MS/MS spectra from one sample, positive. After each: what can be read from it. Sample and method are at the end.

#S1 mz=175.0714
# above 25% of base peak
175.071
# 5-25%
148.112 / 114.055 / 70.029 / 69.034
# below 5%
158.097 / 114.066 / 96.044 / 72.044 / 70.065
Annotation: The ion is C6H11N2O4+. Estimated probability 0.98. Energy setting: 30.
Fragment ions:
- 69.034 C4H5O+
- 70.029 C3H4NO+
- 70.065 C4H8N+
- 72.044 C3H6NO+
- 96.044 C5H6NO+
- 114.055 C5H8NO2+
- 175.071 C6H11N2O4+ (precursor)

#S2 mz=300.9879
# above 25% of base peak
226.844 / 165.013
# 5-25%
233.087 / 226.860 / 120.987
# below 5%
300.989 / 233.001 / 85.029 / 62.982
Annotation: Not annotated. Energy setting: 30.

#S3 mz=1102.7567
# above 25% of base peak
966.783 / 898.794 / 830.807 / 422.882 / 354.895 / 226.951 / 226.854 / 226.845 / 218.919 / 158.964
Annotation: Unknown. Energy setting: 30.

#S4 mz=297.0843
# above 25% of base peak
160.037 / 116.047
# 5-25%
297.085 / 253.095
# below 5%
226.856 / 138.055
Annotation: The ion is C14H14N2NaO4+. Likely class: Pyridines and derivatives. Estimated probability 0.99. Energy setting: 30.
Fragment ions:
- 116.047 C6H7NNa+
- 138.055 C7H8NO2+
- 160.037 C7H7NNaO2+
- 253.095 C13H14N2NaO2+
- 297.085 C14H14N2NaO4+ (precursor)

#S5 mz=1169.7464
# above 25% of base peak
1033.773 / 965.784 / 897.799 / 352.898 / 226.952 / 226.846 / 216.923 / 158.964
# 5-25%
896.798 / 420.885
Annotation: No annotation. Energy setting: 30.

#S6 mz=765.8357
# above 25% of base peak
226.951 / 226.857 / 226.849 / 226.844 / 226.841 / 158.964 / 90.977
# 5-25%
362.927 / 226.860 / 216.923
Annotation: No annotation. Energy setting: 30.

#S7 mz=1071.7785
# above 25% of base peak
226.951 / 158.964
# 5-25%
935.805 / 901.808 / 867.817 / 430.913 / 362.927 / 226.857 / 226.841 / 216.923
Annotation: No annotation. Energy setting: 30.

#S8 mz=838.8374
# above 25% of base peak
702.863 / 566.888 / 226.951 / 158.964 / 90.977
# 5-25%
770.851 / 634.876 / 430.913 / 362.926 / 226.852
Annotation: Unassigned. Energy setting: 30.

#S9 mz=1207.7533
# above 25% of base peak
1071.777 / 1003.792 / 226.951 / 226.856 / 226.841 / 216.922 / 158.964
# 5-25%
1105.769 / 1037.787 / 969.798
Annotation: Not annotated. Energy setting: 30.

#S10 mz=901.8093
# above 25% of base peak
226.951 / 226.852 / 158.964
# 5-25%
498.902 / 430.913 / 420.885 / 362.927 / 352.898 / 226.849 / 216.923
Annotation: Not annotated. Energy setting: 30.

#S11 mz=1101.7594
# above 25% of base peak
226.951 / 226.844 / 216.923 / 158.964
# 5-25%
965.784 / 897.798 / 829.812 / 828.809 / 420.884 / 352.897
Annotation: Unknown. Energy setting: 30.

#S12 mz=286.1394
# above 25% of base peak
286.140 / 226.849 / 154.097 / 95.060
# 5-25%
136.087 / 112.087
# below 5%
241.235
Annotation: Likely formula C12H19N3O5 ([M+H]+, ion C12H20N3O5+). Likely class: Organooxygen compounds. Estimated probability 0.96. Energy setting: 30.
Fragment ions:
- 95.060 C5H7N2+
- 112.087 C5H10N3+
- 136.087 C7H10N3+
- 154.097 C7H12N3O+
- 286.140 C12H20N3O5+ (precursor)
Ranked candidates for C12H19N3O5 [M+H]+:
- CC(=O)NCCc1cn(C2OC(CO)C(O)C2O)cn1 (in silico) 0.20
- something else 0.80
